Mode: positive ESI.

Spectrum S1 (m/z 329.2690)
55.055   42 (C4H7+)
57.034   37 (C3H5O+)
57.070   42 (C4H9+)
67.055   47 (C5H7+)
69.070   71 (C5H9+)
81.070   98 (C6H9+)
83.086   100 (C6H11+)
93.070   40 (C7H9+)
95.086   71 (C7H11+)
97.101   63 (C7H13+)
107.086   44 (C8H11+)
109.101   34 (C8H13+)
121.101   77 (C9H13+)
123.117   42 (C9H15+)
135.117   95 (C10H15+)
149.133   37 (C11H17+)
219.211   48 (C16H27+)
329.269   79 (C19H37O4+ (precursor))
ID: [M+H]+ of MG 16:1, C19H36O4. Observed at 292 s.

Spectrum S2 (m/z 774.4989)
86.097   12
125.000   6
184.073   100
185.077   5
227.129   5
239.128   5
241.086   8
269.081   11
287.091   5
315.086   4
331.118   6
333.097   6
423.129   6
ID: Unassigned. Observed at 418 s.

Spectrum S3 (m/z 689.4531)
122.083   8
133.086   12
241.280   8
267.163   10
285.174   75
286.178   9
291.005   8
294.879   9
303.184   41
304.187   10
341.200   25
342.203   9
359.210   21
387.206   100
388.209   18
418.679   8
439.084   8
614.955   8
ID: Not annotated. Observed at 345 s.

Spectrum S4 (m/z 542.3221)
67.055   5 (C5H7+)
69.070   5 (C5H9+)
81.070   6 (C6H9+)
86.097   38 (C5H12N+)
95.086   6 (C7H11+)
125.000   5
146.982   69 (C2H5NaO4P+)
184.073   100
337.274   14 (C21H37O3+)
483.249   10 (C23H41NaO7P+ (loss of C3H9N))
ID: Ion formula C26H50NNaO7P+; adduct and structure open. Class: Glycerophospholipids. Observed at 289 s.

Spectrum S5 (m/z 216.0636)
62.061   32 (C2H8NO+)
72.081   12
76.076   16
80.050   50 (C5H6N+)
81.034   100 (C5H5O+)
84.081   12
85.029   24 (C4H5O2+)
94.065   15 (C6H8N+)
111.044   35 (C6H7O2+)
116.107   32
155.070   48
173.081   41
175.087   25
188.071   17
189.102   15
199.087   17
199.097   13
216.066   24 (C10H11NNaO3+ (precursor))
ID: Ion formula C10H11NNaO3+; adduct and structure open. This ion alone may not settle the call. Observed at 26 s.

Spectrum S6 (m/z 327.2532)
57.070   100 (C4H9+)
67.055   31 (C5H7+)
69.070   43 (C5H9+)
81.070   57 (C6H9+)
83.086   40 (C6H11+)
95.086   55 (C7H11+)
97.101   33 (C7H13+)
109.101   57 (C8H13+)
121.101   40 (C9H13+)
123.117   26 (C9H15+)
127.112   50 (C8H15O+)
135.117   33 (C10H15+)
137.133   18 (C10H17+)
149.133   17 (C11H17+)
217.196   18 (C16H25+)
219.211   25 (C16H27+)
271.227   22 (C16H31O3+ (loss of C3H4O))
327.253   64 (C19H35O4+ (precursor))
ID: Ion formula C19H35O4+; adduct and structure open. Observed at 296 s.

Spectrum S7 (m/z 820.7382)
57.070   57 (C4H9+)
67.055   40 (C5H7+)
69.070   38 (C5H9+)
71.086   41 (C5H11+)
81.070   66 (C6H9+)
83.086   41 (C6H11+)
85.101   31 (C6H13+)
95.086   100 (C7H11+)
97.101   30 (C7H13+)
109.101   57 (C8H13+)
111.117   14 (C8H15+)
121.101   22 (C9H13+)
123.117   24 (C9H15+)
135.117   16 (C10H15+)
521.457   63 (C33H61O4+)
522.460   22
523.472   45 (C33H63O4+)
547.472   16 (C35H63O4+)
ID: C51H98NO6+; most likely C51H94O6 as [M+NH4]+. No structure assigned. Class: Glycerolipids. Observed at 484 s.

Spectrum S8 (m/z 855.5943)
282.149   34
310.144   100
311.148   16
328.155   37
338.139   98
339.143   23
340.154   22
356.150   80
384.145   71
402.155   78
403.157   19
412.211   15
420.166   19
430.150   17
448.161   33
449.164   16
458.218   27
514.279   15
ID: Unknown. Observed at 441 s.

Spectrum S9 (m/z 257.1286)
74.097   100
75.100   4
104.107   11
106.065   51 (C7H8N+)
107.069   5
ID: Level 4: C15H17N2O2+. Observed at 164 s.

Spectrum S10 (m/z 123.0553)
68.050   1 (C4H6N+ (loss of C2HNO))
80.050   9 (C5H6N+ (loss of HNCO))
81.070   1
89.060   1
96.044   7 (C5H6NO+ (loss of HCN))
96.081   1
106.029   1 (C6H4NO+ (loss of NH3))
107.060   1
111.055   1
112.039   7
123.055   100 (C6H7N2O+ (precursor))
ID: C6H7N2O+; most likely C6H6N2O as [M+H]+. No structure assigned. Class: Pyridines and derivatives. Observed at 20 s.
Candidates for C6H6N2O [M+H]+, with the chance of each: Nicotinamide, NC(=O)c1cccnc1 19% | 2-methanimidoylpyridin-3-ol, N=Cc1ncccc1O 14% | 4H-pyrrolo[1,2-e][1,2,5]oxadiazine, C1=NOc2cccn2C1 8% | 2-(methylideneamino)pyridin-3-ol, C=Nc1ncccc1O 5% | 6-methanimidoylpyridin-3-ol, N=Cc1ccc(O)cn1 5% | something else 49%

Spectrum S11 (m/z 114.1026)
55.055   9 (C4H7+ (loss of CH5N3))
56.050   24 (C3H6N+ (loss of C2H6N2))
58.066   11 (C3H8N+ (loss of C2H4N2))
59.061   14 (C2H7N2+ (loss of C3H5N))
67.029   35
69.045   21 (C3H5N2+ (loss of C2H7N))
70.065   66 (C4H8N+ (loss of CH4N2))
71.061   14 (C3H7N2+ (loss of C2H5N))
72.081   51 (C4H10N+ (loss of CH2N2))
73.040   14
73.076   26 (C3H9N2+ (loss of C2H3N))
74.097   100 (C4H12N+ (loss of CN2))
83.061   11 (C4H7N2+ (loss of CH5N))
96.081   38
97.076   95 (C5H9N2+ (loss of NH3))
98.079   6
98.096   8
114.103   78 (C5H12N3+ (precursor))
ID: Ion formula C5H12N3+; adduct and structure open. Observed at 484 s.

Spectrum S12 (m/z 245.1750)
57.034   10 (C3H5O+)
67.055   8 (C5H7+)
69.070   30 (C5H9+)
79.055   9 (C6H7+)
81.070   9 (C6H9+)
83.086   9 (C6H11+)
93.070   18 (C7H9+)
95.086   13 (C7H11+)
97.065   22 (C6H9O+)
107.086   19 (C8H11+)
124.087   24
129.055   10 (C6H9O3+)
135.117   100 (C10H15+)
136.120   13
153.128   68 (C10H17O+ (loss of C3H8O3))
154.131   7
171.138   15 (C10H19O2+ (loss of C3H6O2))
227.165   12 (C13H23O3+ (loss of H2O))
ID: C13H25O4+; most likely C13H24O4 as [M+H]+. No structure assigned. Observed at 196 s.

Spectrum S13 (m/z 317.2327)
55.055   9 (C4H7+)
67.055   24 (C5H7+)
69.070   10 (C5H9+)
81.070   67 (C6H9+)
83.086   30 (C6H11+)
85.029   28 (C4H5O2+)
95.086   100 (C7H11+)
97.101   30 (C7H13+)
107.086   13 (C8H11+)
109.101   65 (C8H13+)
121.101   10 (C9H13+)
123.117   35 (C9H15+)
133.101   25 (C10H13+)
137.096   11 (C9H13O+)
179.180   26 (C13H23+)
189.164   67 (C14H21+)
207.174   41 (C14H23O+)
299.222   25 (C17H31O4+ (loss of H2O))
ID: C17H33O5+; most likely C17H32O5 as [M+H]+. No structure assigned. Observed at 232 s.

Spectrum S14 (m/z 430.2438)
81.070   4 (C6H9+)
84.081   5 (C5H10N+)
99.044   5 (C5H7O2+)
102.091   7 (C5H12NO+)
115.039   13 (C5H7O3+)
123.117   26 (C9H15+)
159.065   21 (C7H11O4+)
216.123   100 (C10H18NO4+)
217.127   12
430.244   19 (C21H36NO8+ (precursor))
ID: Ion formula C21H36NO8+; adduct and structure open. Class: Carboxylic acids and derivatives. Observed at 88 s.

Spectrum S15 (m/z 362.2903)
57.070   30 (C4H9+)
67.055   12 (C5H7+)
69.070   25 (C5H9+)
71.086   10 (C5H11+)
81.070   41 (C6H9+)
83.086   12 (C6H11+)
90.977   18
95.086   53 (C7H11+)
97.101   17 (C7H13+)
109.101   30 (C8H13+)
121.101   10 (C9H13+)
123.117   27 (C9H15+)
137.133   13 (C10H17+)
147.117   10 (C11H15+)
217.195   13 (C16H25+)
235.206   11 (C16H27O+)
327.253   100 (C19H35O4+ (loss of H2O + NH3))
328.257   34
ID: C19H40NO5+; most likely C19H36O5 as [M+NH4]+. No structure assigned. Observed at 303 s.

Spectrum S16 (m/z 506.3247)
62.061   30 (C2H8NO+)
67.055   19 (C5H7+)
69.070   11 (C5H9+)
81.070   21 (C6H9+)
83.086   17 (C6H11+)
86.097   15 (C5H12N+)
95.086   21 (C7H11+)
104.107   100 (C5H14NO+)
109.101   13 (C8H13+)
121.101   10 (C9H13+)
123.117   9 (C9H15+)
155.010   7 (C3H8O5P+)
167.980   35
184.074   14 (C5H15NO4P+)
363.205   8
365.306   71 (C23H41O3+)
366.308   20
447.225   18
ID: Ion formula C25H49NO7P+; adduct and structure open. Observed at 317 s.

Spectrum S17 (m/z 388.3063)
67.055   27 (C5H7+)
69.070   19 (C5H9+)
71.086   100 (C5H11+)
81.070   64 (C6H9+)
95.086   52 (C7H11+)
99.081   70 (C6H11O+)
107.086   20 (C8H11+)
109.101   29 (C8H13+)
135.117   19 (C10H15+)
147.117   79 (C11H15+)
150.055   37 (C8H8NO2+)
163.148   18 (C12H19+)
165.128   34 (C11H17O+)
243.211   19 (C18H27+)
261.222   22 (C18H29O+)
279.232   67 (C18H31O2+)
353.269   82 (C21H37O4+ (loss of H2O + NH3))
354.272   29
ID: Ion formula C21H42NO5+; adduct and structure open. Observed at 310 s.

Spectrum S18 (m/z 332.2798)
67.055   23 (C5H7+)
69.070   14 (C5H9+)
81.070   47 (C6H9+)
95.086   44 (C7H11+)
97.101   17 (C7H13+)
107.086   15 (C8H11+)
109.101   32 (C8H13+)
121.101   21 (C9H13+)
123.117   15 (C9H15+)
135.117   14 (C10H15+)
137.133   14 (C10H17+)
139.112   13 (C9H15O+)
149.132   12 (C11H17+)
185.118   12
261.222   14 (C18H29O+ (loss of H9NO3))
279.232   100 (C18H31O2+ (loss of 2 H2O + NH3))
280.235   26
297.243   13 (C18H33O3+ (loss of H2O + NH3))
ID: C18H38NO4+; most likely C18H34O4 as [M+NH4]+. No structure assigned. Observed at 279 s.

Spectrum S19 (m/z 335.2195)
57.034   12 (C3H5O+)
57.070   11 (C4H9+)
67.055   11 (C5H7+)
69.070   29 (C5H9+)
71.086   19 (C5H11+)
80.948   22
81.070   29 (C6H9+)
83.086   20 (C6H11+)
90.977   12
95.086   25 (C7H11+)
97.101   17 (C7H13+)
109.101   16 (C8H13+)
117.055   22 (C5H9O3+)
123.081   11 (C8H11O+)
123.117   10 (C9H15+)
133.101   12 (C10H13+)
301.238   10
335.220   100 (C18H32NaO4+ (precursor))
ID: Ion formula C18H32NaO4+; adduct and structure open. This ion alone may not settle the call. Observed at 297 s.

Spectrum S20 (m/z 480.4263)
57.070   47 (C4H9+)
59.050   13 (C3H7O+)
69.070   10 (C5H9+)
71.086   39 (C5H11+)
85.101   30 (C6H13+)
87.044   12 (C4H7O2+)
89.060   100
97.101   6 (C7H13+)
131.107   7 (C7H15O2+)
133.086   24
177.112   7
257.212   6 (C15H29O3+)
268.193   6
271.264   12
283.175   18
410.016   6
463.402   6
470.082   5
ID: C26H58NO6+; most likely C26H54O6 as [M+NH4]+. No structure assigned. Class: Organooxygen compounds. Observed at 418 s.
Candidates for C26H54O6 [M+NH4]+, with the chance of each: 2-[2-[2-[2-(2-hexadecoxyethoxy)ethoxy]ethoxy]ethoxy]ethanol, CCCCCCCCCCCCCCCCOCCOCCOCCOCCOCCO 46% | something else 54%

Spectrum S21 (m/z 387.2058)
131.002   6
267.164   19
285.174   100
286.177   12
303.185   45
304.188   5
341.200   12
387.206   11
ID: No annotation. Observed at 340 s.

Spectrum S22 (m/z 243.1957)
55.055   14 (C4H7+)
67.055   13 (C5H7+)
69.070   16 (C5H9+)
71.086   100 (C5H11+)
81.070   29 (C6H9+)
83.086   17 (C6H11+)
93.070   14 (C7H9+)
95.086   35 (C7H11+)
97.101   19 (C7H13+)
99.081   67 (C6H11O+)
109.101   39 (C8H13+)
123.117   28 (C9H15+)
133.101   15 (C10H13+)
179.179   12 (C13H23+ (loss of CH2O2 + H2O))
189.164   35 (C14H21+ (loss of 3 H2O))
207.175   13 (C14H23O+ (loss of 2 H2O))
225.185   14 (C14H25O2+ (loss of H2O))
243.196   24 (C14H27O3+ (precursor))
ID: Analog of FA 18:2;O; mass difference -54.0470, -C4H6. 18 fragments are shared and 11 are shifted. Formula C14H26O3, [M+H]+. The link is tentative. Observed at 283 s.

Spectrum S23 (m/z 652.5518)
55.055   18 (C4H7+)
57.070   17 (C4H9+)
67.055   50 (C5H7+)
69.070   37 (C5H9+)
71.086   28 (C5H11+)
81.070   74 (C6H9+)
83.086   31 (C6H11+)
93.070   29 (C7H9+)
95.086   56 (C7H11+)
97.101   21 (C7H13+)
109.101   39 (C8H13+)
121.101   30 (C9H13+)
123.117   23 (C9H15+)
135.117   20 (C10H15+)
337.274   100 (C21H37O3+)
339.290   82 (C21H39O3+)
353.270   33 (C21H37O4+)
355.284   26 (C21H39O4+)
ID: Ion formula C39H74NO6+; adduct and structure open. Class: Glycerolipids. Observed at 487 s.

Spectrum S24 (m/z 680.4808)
57.070   100 (C4H9+)
67.055   20 (C5H7+)
71.086   27 (C5H11+)
81.070   32 (C6H9+)
83.086   10 (C6H11+)
85.101   14 (C6H13+)
95.086   36 (C7H11+)
109.101   24 (C8H13+)
155.143   10 (C10H19O+)
184.073   36 (C5H15NO4P+)
327.079   20 (C18H16O4P+)
383.142   32 (C22H24O4P+)
383.316   29
439.204   45 (C26H32O4P+)
440.207   14
495.266   58 (C30H40O4P+)
496.270   17
551.329   15 (C34H48O4P+)
ID: Ion formula C42H67NO4P+; adduct and structure open. Observed at 410 s.

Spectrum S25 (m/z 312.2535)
67.055   37 (C5H7+)
79.054   17 (C6H7+)
81.070   46 (C6H9+)
83.086   25 (C6H11+)
93.070   39 (C7H9+)
95.086   35 (C7H11+)
107.086   26 (C8H11+)
109.101   30 (C8H13+)
121.101   34 (C9H13+)
135.044   80 (C8H7O2+)
135.117   40 (C10H15+)
136.048   32
147.117   20 (C11H15+)
149.133   22 (C11H17+)
161.096   27 (C11H13O+)
277.216   100 (C18H29O2+ (loss of H2O + NH3))
278.220   17
295.226   17 (C18H31O3+ (loss of NH3))
ID: Ion formula C18H34NO3+; adduct and structure open. Observed at 320 s.

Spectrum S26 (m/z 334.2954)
55.055   39 (C4H7+)
57.070   67 (C4H9+)
69.070   89 (C5H9+)
71.086   49 (C5H11+)
81.070   64 (C6H9+)
83.086   79 (C6H11+)
95.086   100 (C7H11+)
97.101   92 (C7H13+)
109.101   44 (C8H13+)
111.117   34
117.055   51
121.101   32
147.117   37
245.227   41 (C18H29+ (loss of H11NO4))
247.122   38
263.237   31 (C18H31O+ (loss of H9NO3))
281.248   37 (C18H33O2+ (loss of 2 H2O + NH3))
299.258   44 (C18H35O3+ (loss of H2O + NH3))
ID: [M+NH4]+ of C18H36O4. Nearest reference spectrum 9,10-Dihydroxystearic acid, CCCCCCCCC(O)C(O)CCCCCCCC(=O)O; the fit is partial, so an isomer is as likely. The spectrum does not place double bonds or branches. Observed at 296 s.

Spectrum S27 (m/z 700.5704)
64.073   5
81.906   6
95.086   7 (C7H11+)
119.086   12 (C9H11+)
175.929   7
190.787   6
264.269   100 (C18H34N+)
265.272   27
282.279   13 (C18H36NO+)
536.437   7
671.796   8
699.049   6
ID: [M+H]+ of HexCer 18:1;O2/16:0, C40H77NO8 (rule-based lipid annotation). Observed at 470 s.

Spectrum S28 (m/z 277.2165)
57.070   23 (C4H9+)
67.055   29 (C5H7+)
69.070   24 (C5H9+)
79.054   31 (C6H7+)
81.070   56 (C6H9+)
83.086   21 (C6H11+)
93.070   55 (C7H9+)
95.086   60 (C7H11+)
107.086   37 (C8H11+)
109.101   29 (C8H13+)
121.101   58 (C9H13+)
135.117   56 (C10H15+)
147.117   30 (C11H15+)
149.023   25
149.133   34 (C11H17+)
203.107   20
221.117   34
277.216   100 (C18H29O2+ (precursor))
ID: Ion formula C18H29O2+; adduct and structure open. Class: Fatty Acyls. Co-elutes with S25, which gives this ion as a fragment: possibly formed in the source. Observed at 319 s.

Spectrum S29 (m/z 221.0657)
57.034   17 (C3H5O+)
59.050   13 (C3H7O+)
73.029   16 (C3H5O2+)
85.029   15 (C4H5O2+)
87.044   20 (C4H7O2+)
101.023   60 (C4H5O3+)
115.039   41 (C5H7O3+)
119.049   15
126.055   24
129.018   25 (C5H5O4+ (loss of C3H8O3))
138.055   35
143.034   17 (C6H7O4+ (loss of C2H6O3))
149.023   100 (C8H5O3+ (loss of H8O4))
157.013   29 (C6H5O5+ (loss of C2H8O2))
157.076   16
175.087   22
177.055   23
203.082   15
ID: Ion formula C8H13O7+; adduct and structure open. Observed at 21 s.

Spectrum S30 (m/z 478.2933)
67.055   12 (C5H7+)
69.070   10 (C5H9+)
80.948   13
81.070   21 (C6H9+)
95.086   16 (C7H11+)
107.085   6 (C8H11+)
121.101   9 (C9H13+)
222.216   6
322.188   9
325.303   6
337.274   100 (C21H37O3+)
338.278   25
339.290   24 (C21H39O3+)
382.757   7
410.815   7
446.169   7
ID: [M+H]+ of LPE 18:2, C23H44NO7P (rule-based lipid annotation). Observed at 493 s.

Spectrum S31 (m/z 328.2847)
67.055   22 (C5H7+)
69.070   12 (C5H9+)
71.086   98 (C5H11+)
81.070   38 (C6H9+)
83.086   15 (C6H11+)
95.085   31 (C7H11+)
97.101   13 (C7H13+)
99.081   57 (C6H11O+)
107.086   12 (C8H11+)
109.101   14 (C8H13+)
121.101   14 (C9H13+)
147.117   52 (C11H15+)
165.128   13 (C11H17O+)
243.211   16 (C18H27+ (loss of CH11NO3))
261.222   23 (C18H29O+ (loss of CH9NO2))
279.232   100 (C18H31O2+ (loss of CH7NO))
280.235   17
311.258   12 (C19H35O3+ (loss of NH3))
ID: Ion formula C19H38NO3+; adduct and structure open. Class: Fatty Acyls. Observed at 380 s.

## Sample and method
Organism: Homo sapiens
Acquired on: Q Exactive
Study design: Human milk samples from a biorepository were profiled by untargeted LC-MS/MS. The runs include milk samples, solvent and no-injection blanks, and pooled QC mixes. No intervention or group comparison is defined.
Material: human milk
